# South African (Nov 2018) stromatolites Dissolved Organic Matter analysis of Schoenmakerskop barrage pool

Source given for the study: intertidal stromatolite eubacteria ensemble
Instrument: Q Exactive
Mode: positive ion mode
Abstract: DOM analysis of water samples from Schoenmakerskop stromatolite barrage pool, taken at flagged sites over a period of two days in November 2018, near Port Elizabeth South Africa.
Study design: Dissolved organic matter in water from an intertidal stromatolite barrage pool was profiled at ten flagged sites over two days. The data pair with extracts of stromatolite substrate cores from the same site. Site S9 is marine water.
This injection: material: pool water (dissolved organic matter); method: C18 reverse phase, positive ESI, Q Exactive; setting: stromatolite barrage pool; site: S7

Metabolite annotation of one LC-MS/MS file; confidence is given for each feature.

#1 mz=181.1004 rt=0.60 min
strong (>30%): 146.0632 [C6H12NOS+ (loss of H2O + NH3)] 164.0738 [C6H14NO2S+ (loss of NH3)]
medium (5-30%): 96.9952 120.0476 [C4H10NOS+ (loss of C2H7NO)] 138.0582 [C4H12NO2S+ (loss of C2H5N)] 145.0792 [C6H13N2S+ (loss of 2 H2O)] 163.0899 [C6H15N2OS+ (loss of H2O)] 181.1026 [C6H17N2O2S+ precursor]
weak (<5%): 78.9844 84.9599 97.9947 115.0060 139.9239 157.9347
Likely formula C6H16N2O2S ([M+H]+, ion C6H17N2O2S+). Confidence 0.77.

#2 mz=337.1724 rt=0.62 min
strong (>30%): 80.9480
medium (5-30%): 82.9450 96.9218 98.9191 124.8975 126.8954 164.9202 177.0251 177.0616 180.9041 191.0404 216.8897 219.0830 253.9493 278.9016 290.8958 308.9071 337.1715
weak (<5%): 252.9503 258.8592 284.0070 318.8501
No confident match or formula.

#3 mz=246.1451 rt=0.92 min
strong (>30%): 84.0445 [C4H6NO+ (loss of C6H14N2O3)] 86.0965 [C5H12N+ (loss of C5H8N2O4)] 133.0608 [C4H9N2O3+ (loss of C6H11NO)] 183.1129 [C9H15N2O2+ (loss of CH5NO2)] 228.1345 [C10H18N3O3+ (loss of H2O)] 229.1184 [C10H17N2O4+ (loss of NH3)]
medium (5-30%): 83.0605 [C4H7N2+ (loss of C6H13NO4)] 84.0809 [C5H10N+ (loss of C5H10N2O4)] 87.0554 [C3H7N2O+ (loss of C7H13NO3)] 101.0710 [C4H9N2O+ (loss of C6H11NO3)] 113.0346 [C4H5N2O2+ (loss of C6H15NO2)] 114.0380 116.0706 [C5H10NO2+ (loss of C5H10N2O2)] 117.0741 118.0862 [C5H12NO2+ (loss of C5H8N2O2)] 129.1023 [C6H13N2O+ (loss of C4H7NO3)] 143.1179 [C7H15N2O+ (loss of C3H5NO3)] 147.0763 [C5H11N2O3+ (loss of C5H9NO)] 171.1129 [C8H15N2O2+ (loss of C2H5NO2)] 182.1288 [C9H16N3O+ (loss of CH2O2 + H2O)] 228.1065 246.1455 [C10H20N3O4+ precursor]
Likely formula C10H19N3O4 ([M+H]+, ion C10H20N3O4+). Likely class: Carboxylic acids and derivatives. Confidence 0.94.
Structure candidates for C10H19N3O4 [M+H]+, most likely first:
  leucylasparagine, CC(C)CC(N)C(=O)NC(CC(N)=O)C(=O)O 0.09
  Ile-Asn, CCC(C)C(N)C(=O)NC(CC(N)=O)C(=O)O 0.04
  none of these 0.87

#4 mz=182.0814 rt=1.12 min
strong (>30%): 123.0441 [C7H7O2+ (loss of C2H5NO)] 136.0758 [C8H10NO+ (loss of CH2O2)] 165.0546 [C9H9O3+ (loss of NH3)]
medium (5-30%): 91.0543 [C7H7+ (loss of C2H5NO3)] 103.0390 119.0492 [C8H7O+ (loss of CH5NO2)] 147.0441 [C9H7O2+ (loss of H2O + NH3)] 150.0551 154.0726 164.0705 182.0815 [C9H12NO3+ precursor]
weak (<5%): 87.0442 95.0492 [C6H7O+ (loss of C3H5NO2)] 107.0702 118.0321 122.0601 140.0707 154.0511 164.0340 164.1051 167.0438 168.0654
Level 3: C9H11NO3 | [M+H]+ | Tyrosine or isomer | NC(Cc1ccc(O)cc1)C(=O)O

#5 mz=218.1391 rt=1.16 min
strong (>30%): 85.0285 [C4H5O2+ (loss of C6H15NO2)] 218.1387 [C10H20NO4+ precursor]
medium (5-30%): 99.0441 [C5H7O2+ (loss of C5H13NO2)] 159.0653 [C7H11O4+ (loss of C3H9N)]
weak (<5%): 144.1019
The ion is C10H20NO4+. Confidence 1.00.

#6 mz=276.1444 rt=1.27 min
strong (>30%): 138.0550 [C7H8NO2+ (loss of C5H14O4)]
medium (5-30%): 84.0446 [C4H6NO+ (loss of C8H16O5)] 96.0444 [C5H6NO+ (loss of C7H16O5)] 98.0601 [C5H8NO+ (loss of C7H14O5)] 102.0549 [C4H8NO2+ (loss of C8H14O4)] 126.0550 [C6H8NO2+ (loss of C6H14O4)] 144.0656 [C6H10NO3+ (loss of C6H12O3)] 168.0656 186.0763 [C8H12NO4+ (loss of C4H10O2)] 216.1232 [C10H18NO4+ (loss of C2H4O2)]
weak (<5%): 85.0284 86.0965 97.0286 99.0439 109.0283 115.0753 [C6H11O2+ (loss of C6H11NO4)] 116.0707 127.0394 143.1180 162.0762 173.1287 232.1083
The ion is C12H22NO6+. Confidence 0.99.

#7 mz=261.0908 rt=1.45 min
strong (>30%): 172.0427 [C7H10NO2S+ (loss of C3H7NO2)] 261.0891 [C10H17N2O4S+ precursor]
medium (5-30%): 86.0965 [C5H12N+ (loss of C5H5NO4S)] 98.0601 [C5H8NO+ (loss of C5H9NO3S)] 101.0419 [C5H9S+ (loss of C5H8N2O4)] 162.0763 [C6H12NO4+ (loss of C4H5NS)] 183.1130 [C9H15N2O2+ (loss of CH2O2S)] 215.0848 [C9H15N2O2S+ (loss of CH2O2)] 243.1344 244.0635 [C10H14NO4S+ (loss of NH3)]
weak (<5%): 84.0446 84.0808 116.0705 118.0863 127.0213 140.0705 [C7H10NO2+ (loss of C3H7NO2S)] 148.0603 182.0768 197.1283 [C10H17N2O2+ (loss of O2S)] 198.0586 229.1179 243.0783
Likely formula C10H16N2O4S ([M+H]+, ion C10H17N2O4S+). Confidence 0.90.

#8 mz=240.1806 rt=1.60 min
strong (>30%): 87.0441 [C4H7O2+ (loss of C6H19NO3)] 89.0597 [C4H9O2+ (loss of C6H17NO3)] 133.0859 195.1227 [C8H19O5+ (loss of C2H7N)]
medium (5-30%): 107.0702 [C4H11O3+ (loss of C6H15NO2)] 151.0965 [C6H15O4+ (loss of C4H11NO)] 155.0703 177.1122 [C8H17O4+ (loss of C2H9NO)] 222.0749
weak (<5%): 97.0284 99.0442 117.0546 152.0709 173.0807 176.0694 194.0449 194.0805 208.0240 212.0913 222.0403 222.1134 223.1079
Likely formula C10H22O5 ([M+NH4]+, ion C10H26NO5+). Confidence 0.91.
Structure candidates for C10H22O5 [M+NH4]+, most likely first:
  3,6,9,12-Tetraoxatetradecan-1-ol, CCOCCOCCOCCOCCO 0.43
  none of these 0.57

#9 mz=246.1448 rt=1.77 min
strong (>30%): 86.0965 [C5H12N+ (loss of C5H8N2O4)] 87.0554 [C3H7N2O+ (loss of C7H13NO3)] 141.1022 [C7H13N2O+ (loss of C3H7NO3)] 166.0863 [C9H12NO2+ (loss of CH8N2O2)] 187.1076 [C8H15N2O3+ (loss of C2H5NO)] 212.0917 229.1184 [C10H17N2O4+ (loss of NH3)]
medium (5-30%): 98.0236 [C4H4NO2+ (loss of C6H16N2O2)] 110.0237 [C5H4NO2+ (loss of C5H16N2O2)] 113.1072 [C6H13N2+ (loss of C4H7NO4)] 124.0393 [C6H6NO2+ (loss of C4H14N2O2)] 132.1019 [C6H14NO2+ (loss of C4H6N2O2)] 138.0550 [C7H8NO2+ (loss of C3H12N2O2)] 143.1179 [C7H15N2O+ (loss of C3H5NO3)] 155.1177 [C8H15N2O+ (loss of C2H5NO3)] 169.0970 [C8H13N2O2+ (loss of C2H7NO2)] 182.0811 [C9H12NO3+ (loss of CH8N2O)] 183.1129 [C9H15N2O2+ (loss of CH5NO2)] 200.1396 [C9H18N3O2+ (loss of CH2O2)] 202.1352 211.1086 [C10H15N2O3+ (loss of H2O + NH3)] 246.1486
Likely formula C10H19N3O4 ([M+H]+, ion C10H20N3O4+). Confidence 0.97.
Structure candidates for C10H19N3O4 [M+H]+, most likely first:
  Asparaginyl-Isoleucine, CCC(C)C(NC(=O)C(N)CC(N)=O)C(=O)O 0.18
  Asn-Leu, CC(C)CC(NC(=O)C(N)CC(N)=O)C(=O)O 0.04
  none of these 0.78

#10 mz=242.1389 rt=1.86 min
strong (>30%): 138.0913 [C8H12NO+ (loss of C4H8O3)] 154.0862 [C8H12NO2+ (loss of C4H8O2)] 242.1391 [C12H20NO4+ precursor]
medium (5-30%): 81.0336 [C5H5O+ (loss of C7H15NO3)] 83.0605 86.0966 [C5H12N+ (loss of C7H8O4)] 87.0441 [C4H7O2+ (loss of C8H13NO2)] 126.0913 [C7H12NO+ (loss of C5H8O3)] 156.1018 [C8H14NO2+ (loss of C4H6O2)] 168.1012 [C9H14NO2+ (loss of C3H6O2)] 178.1223 [C11H16NO+ (loss of CH2O2 + H2O)] 196.1303 224.0900 224.1268
weak (<5%): 110.0601 [C6H8NO+ (loss of C6H12O3)] 124.0760 [C7H10NO+ (loss of C5H10O3)] 129.1020 136.0757 [C8H10NO+ (loss of C4H10O3)] 182.1161 184.0967 197.1282 206.1171 [C12H16NO2+ (loss of 2 H2O)]
Likely formula C12H19NO4 ([M+H]+, ion C12H20NO4+). Confidence 0.90.

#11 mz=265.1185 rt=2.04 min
strong (>30%): 247.1080 [C13H15N2O3+ (loss of H2O)] 265.1195 [C13H17N2O4+ precursor]
medium (5-30%): 123.0792 219.1130 [C12H15N2O2+ (loss of CH2O2)] 229.0975 [C13H13N2O2+ (loss of 2 H2O)]
weak (<5%): 84.0810 [C5H10N+ (loss of C8H7NO4)] 85.0286 [C4H5O2+ (loss of C9H12N2O2)] 86.0966 [C5H12N+ (loss of C8H5NO4)] 97.0285 [C5H5O2+ (loss of C8H12N2O2)] 109.0761 [C6H9N2+ (loss of C7H8O4)] 122.0711 127.0388 [C6H7O3+ (loss of C7H10N2O)] 201.1022 [C12H13N2O+ (loss of CH2O2 + H2O)] 202.1099 203.1176 [C12H15N2O+ (loss of CH2O3)] 205.1012 219.0806 221.1277 [C12H17N2O2+ (loss of CO2)] 237.1222 247.0737 247.1452 248.0890
The ion is C13H17N2O4+. Confidence 1.00.

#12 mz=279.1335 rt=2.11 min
strong (>30%): 116.0706 [C5H10NO2+ (loss of C9H9NO2)] 136.0757 [C8H10NO+ (loss of C6H9NO3)] 215.1391 279.1354 [C14H19N2O4+ precursor]
medium (5-30%): 84.0809 [C5H10N+ (loss of C9H9NO4)] 141.1021 [C7H13N2O+ (loss of C7H6O3)] 152.0706 [C8H10NO2+ (loss of C6H9NO2)] 169.1336 233.1311 261.1241 [C14H17N2O3+ (loss of H2O)]
weak (<5%): 86.0965 [C5H12N+ (loss of C9H7NO4)] 91.0542 [C7H7+ (loss of C7H12N2O4)] 113.1072 [C6H13N2+ (loss of C8H6O4)] 119.0492 [C8H7O+ (loss of C6H12N2O3)] 120.0808 [C8H10N+ (loss of C6H9NO4)] 146.0600 [C9H8NO+ (loss of C5H11NO3)] 149.0235 [C8H5O3+ (loss of C6H14N2O)] 187.1079 [C8H15N2O3+ (loss of C6H4O)] 217.0969 [C12H13N2O2+ (loss of C2H6O2)] 235.1436 [C13H19N2O2+ (loss of CO2)] 261.0869 262.1078 [C14H16NO4+ (loss of NH3)]
The ion is C14H19N2O4+. Confidence 1.00.
